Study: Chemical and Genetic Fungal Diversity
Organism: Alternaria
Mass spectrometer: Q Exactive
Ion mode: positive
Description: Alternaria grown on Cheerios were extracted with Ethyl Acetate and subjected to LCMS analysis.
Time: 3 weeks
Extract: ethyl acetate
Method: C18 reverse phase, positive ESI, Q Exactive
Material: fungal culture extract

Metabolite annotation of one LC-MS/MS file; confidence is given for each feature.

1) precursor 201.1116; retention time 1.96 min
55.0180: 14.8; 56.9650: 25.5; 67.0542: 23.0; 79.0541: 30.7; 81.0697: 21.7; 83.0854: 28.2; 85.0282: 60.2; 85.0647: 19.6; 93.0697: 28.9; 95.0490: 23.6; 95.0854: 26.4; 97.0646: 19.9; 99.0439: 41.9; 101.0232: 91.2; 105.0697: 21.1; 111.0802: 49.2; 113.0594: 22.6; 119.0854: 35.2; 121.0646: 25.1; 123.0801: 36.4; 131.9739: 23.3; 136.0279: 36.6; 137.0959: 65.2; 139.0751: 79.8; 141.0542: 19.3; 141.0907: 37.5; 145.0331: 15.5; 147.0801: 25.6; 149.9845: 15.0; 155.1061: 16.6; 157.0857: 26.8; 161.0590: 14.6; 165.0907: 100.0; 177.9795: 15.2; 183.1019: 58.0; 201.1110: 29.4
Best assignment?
Ion formula C10H17O4+; adduct and structure open.
Peak formulas, by exact mass: 55.0180: C3H3O+; 67.0542: C5H7+; 79.0541: C6H7+; 81.0697: C6H9+; 83.0854: C6H11+; 85.0282: C4H5O2+; 85.0647: C5H9O+; 93.0697: C7H9+; 95.0490: C6H7O+; 95.0854: C7H11+; 97.0646: C6H9O+; 99.0439: C5H7O2+; 101.0232: C4H5O3+; 105.0697: C8H9+ loss of C2H8O4; 111.0802: C7H11O+ loss of C3H6O3; 113.0594: C6H9O2+ loss of C4H8O2; 119.0854: C9H11+ loss of CH6O4; 121.0646: C8H9O+ loss of C2H8O3; 123.0801: C8H11O+ loss of C2H6O3; 137.0959: C9H13O+ loss of CH2O2 + H2O; 139.0751: C8H11O2+ loss of C2H6O2; 141.0542: C7H9O3+ loss of C3H8O; 141.0907: C8H13O2+ loss of C2H4O2; 147.0801: C10H11O+ loss of 3 H2O; 155.1061: C9H15O2+ loss of CH2O2; 157.0857: C8H13O3+ loss of C2H4O; 165.0907: C10H13O2+ loss of 2 H2O; 183.1019: C10H15O3+ loss of H2O; 201.1110: C10H17O4+ precursor

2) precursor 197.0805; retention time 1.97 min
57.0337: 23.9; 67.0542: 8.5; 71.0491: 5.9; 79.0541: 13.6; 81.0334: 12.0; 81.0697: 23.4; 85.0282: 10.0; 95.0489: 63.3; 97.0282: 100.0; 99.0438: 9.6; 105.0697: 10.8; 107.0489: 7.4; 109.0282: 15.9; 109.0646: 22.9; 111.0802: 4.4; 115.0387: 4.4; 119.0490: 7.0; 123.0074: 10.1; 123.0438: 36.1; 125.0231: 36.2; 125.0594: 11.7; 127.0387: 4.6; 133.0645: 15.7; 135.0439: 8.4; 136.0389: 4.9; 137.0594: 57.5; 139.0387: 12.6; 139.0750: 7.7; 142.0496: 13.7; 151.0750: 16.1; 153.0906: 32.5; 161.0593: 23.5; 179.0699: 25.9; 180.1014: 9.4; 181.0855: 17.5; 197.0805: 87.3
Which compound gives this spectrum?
Ion formula C10H13O4+; adduct and structure open.
Peak formulas, by exact mass: 57.0337: C3H5O+; 67.0542: C5H7+; 71.0491: C4H7O+; 79.0541: C6H7+; 81.0334: C5H5O+; 81.0697: C6H9+; 85.0282: C4H5O2+; 95.0489: C6H7O+; 97.0282: C5H5O2+; 99.0438: C5H7O2+ loss of C5H6O2; 105.0697: C8H9+ loss of C2H4O4; 107.0489: C7H7O+ loss of C3H6O3; 109.0282: C6H5O2+ loss of C4H8O2; 109.0646: C7H9O+ loss of C3H4O3; 111.0802: C7H11O+ loss of C3H2O3; 115.0387: C5H7O3+ loss of C5H6O; 119.0490: C8H7O+ loss of C2H6O3; 123.0438: C7H7O2+ loss of C3H6O2; 125.0231: C6H5O3+ loss of C4H8O; 125.0594: C7H9O2+ loss of C3H4O2; 127.0387: C6H7O3+ loss of C4H6O; 133.0645: C9H9O+ loss of CH2O2 + H2O; 135.0439: C8H7O2+ loss of C2H6O2; 137.0594: C8H9O2+ loss of C2H4O2; 139.0387: C7H7O3+ loss of C3H6O; 139.0750: C8H11O2+ loss of C2H2O2; 151.0750: C9H11O2+ loss of CH2O2; 153.0906: C9H13O2+ loss of CO2; 161.0593: C10H9O2+ loss of 2 H2O; 179.0699: C10H11O3+ loss of H2O; 197.0805: C10H13O4+ precursor

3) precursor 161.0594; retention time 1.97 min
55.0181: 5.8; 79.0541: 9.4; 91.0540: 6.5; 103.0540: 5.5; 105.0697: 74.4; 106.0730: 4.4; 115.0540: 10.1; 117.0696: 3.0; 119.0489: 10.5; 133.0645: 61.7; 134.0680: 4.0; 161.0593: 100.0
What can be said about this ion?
Ion formula C10H9O2+; adduct and structure open.
Peak formulas, by exact mass: 55.0181: C3H3O+; 79.0541: C6H7+ loss of C4H2O2; 91.0540: C7H7+ loss of C3H2O2; 103.0540: C8H7+ loss of C2H2O2; 105.0697: C8H9+ loss of C2O2; 115.0540: C9H7+ loss of CH2O2; 119.0489: C8H7O+ loss of C2H2O; 133.0645: C9H9O+ loss of CO; 161.0593: C10H9O2+ precursor

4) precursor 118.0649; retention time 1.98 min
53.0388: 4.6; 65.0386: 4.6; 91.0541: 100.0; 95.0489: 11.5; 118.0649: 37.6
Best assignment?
Ion formula C8H8N+; adduct and structure open.
Peak formulas, by exact mass: 53.0388: C4H5+ loss of C4H3N; 65.0386: C5H5+ loss of C3H3N; 91.0541: C7H7+ loss of HCN; 118.0649: C8H8N+ precursor

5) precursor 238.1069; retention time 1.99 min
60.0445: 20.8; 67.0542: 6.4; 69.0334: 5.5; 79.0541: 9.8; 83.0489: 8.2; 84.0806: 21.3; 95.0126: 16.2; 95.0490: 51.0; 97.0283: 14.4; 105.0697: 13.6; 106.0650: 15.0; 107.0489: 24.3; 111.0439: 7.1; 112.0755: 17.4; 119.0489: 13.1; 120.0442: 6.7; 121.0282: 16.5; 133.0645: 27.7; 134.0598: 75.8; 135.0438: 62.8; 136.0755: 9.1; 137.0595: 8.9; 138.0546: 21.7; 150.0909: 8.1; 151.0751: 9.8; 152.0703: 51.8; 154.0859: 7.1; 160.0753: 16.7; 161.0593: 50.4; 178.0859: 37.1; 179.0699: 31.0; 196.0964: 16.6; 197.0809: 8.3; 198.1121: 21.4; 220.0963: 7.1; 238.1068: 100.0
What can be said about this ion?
Ion formula C12H16NO4+; adduct and structure open.
Peak formulas, by exact mass: 60.0445: C2H6NO+; 67.0542: C5H7+; 69.0334: C4H5O+; 79.0541: C6H7+; 83.0489: C5H7O+; 84.0806: C5H10N+; 95.0126: C5H3O2+; 95.0490: C6H7O+; 97.0283: C5H5O2+; 105.0697: C8H9+; 106.0650: C7H8N+; 107.0489: C7H7O+; 111.0439: C6H7O2+; 112.0755: C6H10NO+; 119.0489: C8H7O+; 120.0442: C7H6NO+; 121.0282: C7H5O2+; 133.0645: C9H9O+; 134.0598: C8H8NO+; 135.0438: C8H7O2+; 136.0755: C8H10NO+; 137.0595: C8H9O2+; 138.0546: C7H8NO2+; 150.0909: C9H12NO+ loss of C3H4O3; 151.0751: C9H11O2+ loss of C3H5NO2; 152.0703: C8H10NO2+ loss of C4H6O2; 154.0859: C8H12NO2+ loss of C4H4O2; 160.0753: C10H10NO+ loss of C2H6O3; 161.0593: C10H9O2+ loss of C2H7NO2; 178.0859: C10H12NO2+ loss of C2H4O2; 179.0699: C10H11O3+ loss of C2H5NO; 196.0964: C10H14NO3+ loss of C2H2O; 197.0809: C10H13O4+ loss of C2H3N; 220.0963: C12H14NO3+ loss of H2O; 238.1068: C12H16NO4+ precursor

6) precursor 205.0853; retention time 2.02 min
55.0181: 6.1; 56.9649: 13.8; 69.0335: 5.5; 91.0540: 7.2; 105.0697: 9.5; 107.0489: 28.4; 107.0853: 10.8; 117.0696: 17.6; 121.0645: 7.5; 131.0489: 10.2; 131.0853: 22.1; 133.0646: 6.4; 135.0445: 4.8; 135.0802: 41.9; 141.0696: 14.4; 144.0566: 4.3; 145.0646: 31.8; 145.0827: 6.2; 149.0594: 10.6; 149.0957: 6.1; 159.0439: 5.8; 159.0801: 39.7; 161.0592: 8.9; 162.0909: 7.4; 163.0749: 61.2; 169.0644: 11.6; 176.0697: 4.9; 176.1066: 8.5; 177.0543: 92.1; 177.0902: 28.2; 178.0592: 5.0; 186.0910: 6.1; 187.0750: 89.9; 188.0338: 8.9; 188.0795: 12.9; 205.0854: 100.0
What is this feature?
Ion formula C12H13O3+; adduct and structure open.
Peak formulas, by exact mass: 55.0181: C3H3O+; 69.0335: C4H5O+; 91.0540: C7H7+; 105.0697: C8H9+; 107.0489: C7H7O+ loss of C5H6O2; 107.0853: C8H11+ loss of C4H2O3; 117.0696: C9H9+ loss of C3H4O3; 121.0645: C8H9O+ loss of C4H4O2; 131.0489: C9H7O+ loss of C3H6O2; 131.0853: C10H11+ loss of C2H2O3; 133.0646: C9H9O+ loss of C3H4O2; 135.0445: C8H7O2+ loss of C4H6O; 135.0802: C9H11O+ loss of C3H2O2; 141.0696: C11H9+ loss of CH2O2 + H2O; 145.0646: C10H9O+ loss of C2H4O2; 149.0594: C9H9O2+ loss of C3H4O; 149.0957: C10H13O+ loss of C2O2; 159.0439: C10H7O2+ loss of C2H6O; 159.0801: C11H11O+ loss of CH2O2; 161.0592: C10H9O2+ loss of C2H4O; 163.0749: C10H11O2+ loss of C2H2O; 169.0644: C12H9O+ loss of 2 H2O; 177.0543: C10H9O3+ loss of C2H4; 177.0902: C11H13O2+ loss of CO; 187.0750: C12H11O2+ loss of H2O; 205.0854: C12H13O3+ precursor

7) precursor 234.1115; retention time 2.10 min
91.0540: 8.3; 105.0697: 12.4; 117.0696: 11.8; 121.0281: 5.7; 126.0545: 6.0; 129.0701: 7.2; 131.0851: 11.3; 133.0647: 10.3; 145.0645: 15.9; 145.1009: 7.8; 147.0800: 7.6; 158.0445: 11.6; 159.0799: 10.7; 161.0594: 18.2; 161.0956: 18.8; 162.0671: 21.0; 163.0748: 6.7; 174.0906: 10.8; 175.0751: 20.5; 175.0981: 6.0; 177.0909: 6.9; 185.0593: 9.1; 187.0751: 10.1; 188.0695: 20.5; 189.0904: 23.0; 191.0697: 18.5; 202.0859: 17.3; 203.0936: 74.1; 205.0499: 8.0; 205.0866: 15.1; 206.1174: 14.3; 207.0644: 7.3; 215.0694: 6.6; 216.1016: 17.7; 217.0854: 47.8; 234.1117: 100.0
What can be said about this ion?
Ion formula C13H16NO3+; adduct and structure open.
Peak formulas, by exact mass: 91.0540: C7H7+; 105.0697: C8H9+; 117.0696: C9H9+; 121.0281: C7H5O2+; 126.0545: C6H8NO2+; 129.0701: C10H9+; 131.0851: C10H11+; 133.0647: C9H9O+; 145.0645: C10H9O+ loss of C3H7NO2; 145.1009: C11H13+ loss of C2H3NO3; 147.0800: C10H11O+ loss of C3H5NO2; 159.0799: C11H11O+ loss of C2H5NO2; 161.0594: C10H9O2+ loss of C3H7NO; 161.0956: C11H13O+ loss of C2H3NO2; 162.0671: C10H10O2+•; 163.0748: C10H11O2+ loss of C3H5NO; 174.0906: C11H12NO+ loss of C2H4O2; 175.0751: C11H11O2+ loss of C2H5NO; 177.0909: C11H13O2+ loss of C2H3NO; 185.0593: C12H9O2+ loss of CH7NO; 187.0751: C12H11O2+ loss of CH5NO; 188.0695: C11H10NO2+ loss of C2H6O; 189.0904: C12H13O2+ loss of CH3NO; 191.0697: C11H11O3+ loss of C2H5N; 202.0859: C12H12NO2+ loss of CH4O; 203.0936: C12H13NO2+•; 206.1174: C12H16NO2+ loss of CO; 216.1016: C13H14NO2+ loss of H2O; 217.0854: C13H13O3+ loss of NH3; 234.1117: C13H16NO3+ precursor

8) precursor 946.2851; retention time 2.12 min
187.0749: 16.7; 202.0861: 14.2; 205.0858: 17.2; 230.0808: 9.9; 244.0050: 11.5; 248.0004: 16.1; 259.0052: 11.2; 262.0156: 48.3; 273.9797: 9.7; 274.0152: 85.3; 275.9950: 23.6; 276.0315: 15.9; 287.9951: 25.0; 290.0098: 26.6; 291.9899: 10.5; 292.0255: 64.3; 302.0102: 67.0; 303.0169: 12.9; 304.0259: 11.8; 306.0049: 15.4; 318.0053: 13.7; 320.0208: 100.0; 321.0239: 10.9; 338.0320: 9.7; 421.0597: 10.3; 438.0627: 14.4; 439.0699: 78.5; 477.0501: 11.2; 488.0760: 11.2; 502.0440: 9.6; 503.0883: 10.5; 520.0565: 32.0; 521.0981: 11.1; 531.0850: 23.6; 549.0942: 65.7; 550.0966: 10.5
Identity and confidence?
Unknown.

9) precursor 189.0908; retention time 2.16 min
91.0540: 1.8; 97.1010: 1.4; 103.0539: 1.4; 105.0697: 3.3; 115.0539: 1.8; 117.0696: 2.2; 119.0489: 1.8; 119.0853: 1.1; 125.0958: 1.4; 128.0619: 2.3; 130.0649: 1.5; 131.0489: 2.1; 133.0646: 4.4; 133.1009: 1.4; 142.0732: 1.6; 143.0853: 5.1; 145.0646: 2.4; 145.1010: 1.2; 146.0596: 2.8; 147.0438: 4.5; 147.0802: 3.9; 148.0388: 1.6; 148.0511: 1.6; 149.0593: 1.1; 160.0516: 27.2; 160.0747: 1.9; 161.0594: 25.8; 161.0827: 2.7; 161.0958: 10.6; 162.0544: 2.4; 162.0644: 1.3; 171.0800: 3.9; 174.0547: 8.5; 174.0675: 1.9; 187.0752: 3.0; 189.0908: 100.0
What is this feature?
Ion formula C12H13O2+; adduct and structure open.
Peak formulas, by exact mass: 91.0540: C7H7+ loss of C5H6O2; 103.0539: C8H7+ loss of C4H6O2; 105.0697: C8H9+ loss of C4H4O2; 115.0539: C9H7+ loss of C3H6O2; 117.0696: C9H9+ loss of C3H4O2; 119.0489: C8H7O+ loss of C4H6O; 131.0489: C9H7O+ loss of C3H6O; 133.0646: C9H9O+ loss of C3H4O; 133.1009: C10H13+ loss of C2O2; 143.0853: C11H11+ loss of CH2O2; 145.0646: C10H9O+ loss of C2H4O; 145.1010: C11H13+ loss of CO2; 147.0438: C9H7O2+ loss of C3H6; 147.0802: C10H11O+ loss of C2H2O; 149.0593: C9H9O2+ loss of C3H4; 160.0516: C10H8O2+•; 161.0594: C10H9O2+ loss of C2H4; 161.0958: C11H13O+ loss of CO; 171.0800: C12H11O+ loss of H2O; 189.0908: C12H13O2+ precursor

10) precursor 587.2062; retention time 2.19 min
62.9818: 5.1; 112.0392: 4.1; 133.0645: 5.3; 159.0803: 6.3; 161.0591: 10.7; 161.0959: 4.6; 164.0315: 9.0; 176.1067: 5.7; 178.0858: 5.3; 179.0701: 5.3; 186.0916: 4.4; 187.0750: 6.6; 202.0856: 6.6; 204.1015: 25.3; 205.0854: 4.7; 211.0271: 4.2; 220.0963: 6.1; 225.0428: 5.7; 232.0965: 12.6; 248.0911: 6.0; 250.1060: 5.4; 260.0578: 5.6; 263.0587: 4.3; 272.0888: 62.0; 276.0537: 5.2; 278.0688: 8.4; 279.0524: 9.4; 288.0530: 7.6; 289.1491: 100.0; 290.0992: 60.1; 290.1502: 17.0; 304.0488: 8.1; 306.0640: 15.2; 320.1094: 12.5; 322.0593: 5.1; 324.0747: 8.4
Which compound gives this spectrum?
Unknown.

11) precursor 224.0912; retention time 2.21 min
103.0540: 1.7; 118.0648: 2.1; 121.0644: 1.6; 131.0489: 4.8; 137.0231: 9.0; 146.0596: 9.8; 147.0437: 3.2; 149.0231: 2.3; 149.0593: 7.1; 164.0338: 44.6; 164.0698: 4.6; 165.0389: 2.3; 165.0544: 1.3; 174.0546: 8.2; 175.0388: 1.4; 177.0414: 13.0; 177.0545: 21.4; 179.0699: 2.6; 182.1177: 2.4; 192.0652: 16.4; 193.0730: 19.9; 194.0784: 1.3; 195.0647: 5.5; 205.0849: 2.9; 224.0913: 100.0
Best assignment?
Ion formula C11H14NO4+; adduct and structure open.
Peak formulas, by exact mass: 118.0648: C8H8N+; 131.0489: C9H7O+ loss of C2H7NO3; 137.0231: C7H5O3+ loss of C4H9NO; 146.0596: C9H8NO+ loss of C2H6O3; 147.0437: C9H7O2+ loss of C2H7NO2; 149.0231: C8H5O3+ loss of C3H9NO; 149.0593: C9H9O2+ loss of C2H5NO2; 164.0338: C8H6NO3+ loss of C3H8O; 164.0698: C9H10NO2+ loss of C2H4O2; 174.0546: C10H8NO2+ loss of CH6O2; 177.0414: C9H7NO3+•; 177.0545: C10H9O3+ loss of CH5NO; 179.0699: C10H11O3+ loss of CH3NO; 192.0652: C10H10NO3+ loss of CH4O; 193.0730: C10H11NO3+•; 195.0647: C10H11O4+ loss of CH3N; 224.0913: C11H14NO4+ precursor

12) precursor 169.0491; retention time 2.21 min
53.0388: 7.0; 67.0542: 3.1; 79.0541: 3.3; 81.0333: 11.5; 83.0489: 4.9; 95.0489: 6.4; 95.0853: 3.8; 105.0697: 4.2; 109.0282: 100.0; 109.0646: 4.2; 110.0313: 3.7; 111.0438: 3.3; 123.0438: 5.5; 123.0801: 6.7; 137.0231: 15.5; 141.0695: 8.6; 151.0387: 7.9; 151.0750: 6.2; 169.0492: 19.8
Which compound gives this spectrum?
Ion formula C8H9O4+; adduct and structure open.
Peak formulas, by exact mass: 53.0388: C4H5+; 81.0333: C5H5O+ loss of C3H4O3; 83.0489: C5H7O+ loss of C3H2O3; 95.0489: C6H7O+ loss of C2H2O3; 109.0282: C6H5O2+ loss of C2H4O2; 123.0438: C7H7O2+ loss of CH2O2; 137.0231: C7H5O3+ loss of CH4O; 151.0387: C8H7O3+ loss of H2O; 169.0492: C8H9O4+ precursor

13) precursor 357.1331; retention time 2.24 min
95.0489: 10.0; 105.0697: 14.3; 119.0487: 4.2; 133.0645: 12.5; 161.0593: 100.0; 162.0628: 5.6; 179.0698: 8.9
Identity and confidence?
Ion formula C20H21O6+; adduct and structure open.
Peak formulas, by exact mass: 95.0489: C6H7O+; 105.0697: C8H9+; 119.0487: C8H7O+; 133.0645: C9H9O+; 161.0593: C10H9O2+; 179.0698: C10H11O3+

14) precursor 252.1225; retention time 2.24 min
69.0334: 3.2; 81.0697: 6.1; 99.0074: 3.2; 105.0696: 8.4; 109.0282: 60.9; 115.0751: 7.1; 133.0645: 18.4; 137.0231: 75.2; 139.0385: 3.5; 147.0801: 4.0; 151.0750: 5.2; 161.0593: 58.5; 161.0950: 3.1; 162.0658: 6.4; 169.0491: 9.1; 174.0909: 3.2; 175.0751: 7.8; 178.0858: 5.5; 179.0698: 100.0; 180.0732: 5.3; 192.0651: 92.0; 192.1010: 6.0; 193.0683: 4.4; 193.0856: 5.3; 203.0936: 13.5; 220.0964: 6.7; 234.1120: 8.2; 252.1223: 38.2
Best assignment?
Ion formula C13H18NO4+; adduct and structure open.
Peak formulas, by exact mass: 81.0697: C6H9+; 105.0696: C8H9+; 109.0282: C6H5O2+; 115.0751: C6H11O2+; 133.0645: C9H9O+; 137.0231: C7H5O3+; 147.0801: C10H11O+; 151.0750: C9H11O2+; 161.0593: C10H9O2+ loss of C3H9NO2; 169.0491: C8H9O4+ loss of C5H9N; 175.0751: C11H11O2+ loss of C2H7NO2; 178.0858: C10H12NO2+ loss of C3H6O2; 179.0698: C10H11O3+ loss of C3H7NO; 192.0651: C10H10NO3+ loss of C3H8O; 192.1010: C11H14NO2+ loss of C2H4O2; 193.0856: C11H13O3+ loss of C2H5NO; 203.0936: C12H13NO2+•; 220.0964: C12H14NO3+ loss of CH4O; 234.1120: C13H16NO3+ loss of H2O; 252.1223: C13H18NO4+ precursor

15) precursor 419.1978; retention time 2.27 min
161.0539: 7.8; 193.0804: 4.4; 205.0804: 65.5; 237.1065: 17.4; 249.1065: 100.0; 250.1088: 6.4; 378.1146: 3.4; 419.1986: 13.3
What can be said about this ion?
No annotation.

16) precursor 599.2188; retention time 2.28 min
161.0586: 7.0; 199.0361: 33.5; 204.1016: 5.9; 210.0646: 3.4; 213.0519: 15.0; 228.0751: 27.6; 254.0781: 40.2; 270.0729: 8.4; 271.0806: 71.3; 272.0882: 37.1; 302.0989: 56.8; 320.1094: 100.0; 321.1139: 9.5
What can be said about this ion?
No confident match or formula.

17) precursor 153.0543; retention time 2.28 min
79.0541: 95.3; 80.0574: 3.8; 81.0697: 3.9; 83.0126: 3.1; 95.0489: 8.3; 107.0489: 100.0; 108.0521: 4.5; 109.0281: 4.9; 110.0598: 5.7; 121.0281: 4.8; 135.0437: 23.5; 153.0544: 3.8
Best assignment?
Likely formula C8H8O3 ([M+H]+, ion C8H9O3+).
Peak formulas, by exact mass: 79.0541: C6H7+ loss of C2H2O3; 95.0489: C6H7O+ loss of C2H2O2; 107.0489: C7H7O+ loss of CH2O2; 109.0281: C6H5O2+ loss of C2H4O; 121.0281: C7H5O2+ loss of CH4O; 135.0437: C8H7O2+ loss of H2O; 153.0544: C8H9O3+ precursor
Structure candidates for C8H8O3 [M+H]+, most likely first: 6,8a-dihydro-4aH-pyrano[3,2-b]pyran-2-one, O=C1C=CC2OCC=CC2O1, p=6%; CC1OC1C=C1C=CC(=O)O1 (in silico), p=6%; 5-[(E)-4-hydroxybut-2-enylidene]furan-2-one, O=C1C=CC(=CC=CCO)O1, p=3%; something else, p=85%

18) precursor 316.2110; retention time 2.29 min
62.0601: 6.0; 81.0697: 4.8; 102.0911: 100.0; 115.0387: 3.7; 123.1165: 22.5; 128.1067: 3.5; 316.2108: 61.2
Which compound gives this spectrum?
Likely formula C16H29NO5 ([M+H]+, ion C16H30NO5+). Class: Fatty Acyls.
Peak formulas, by exact mass: 62.0601: C2H8NO+; 81.0697: C6H9+; 102.0911: C5H12NO+; 123.1165: C9H15+; 316.2108: C16H30NO5+ precursor
Structure candidates for C16H29NO5 [M+H]+, most likely first: COC(=O)CCC(=O)OCCN1C(C)(C)CC(O)CC1(C)C, p=11%; CC1(C)CC(OC(=O)CCCC(=O)O)CC(C)(C)N1CCO (in silico), p=3%; COC(=O)CCC(=O)OC1CC(C)(C)N(CCO)C(C)(C)C1 (in silico), p=3%; something else, p=83%
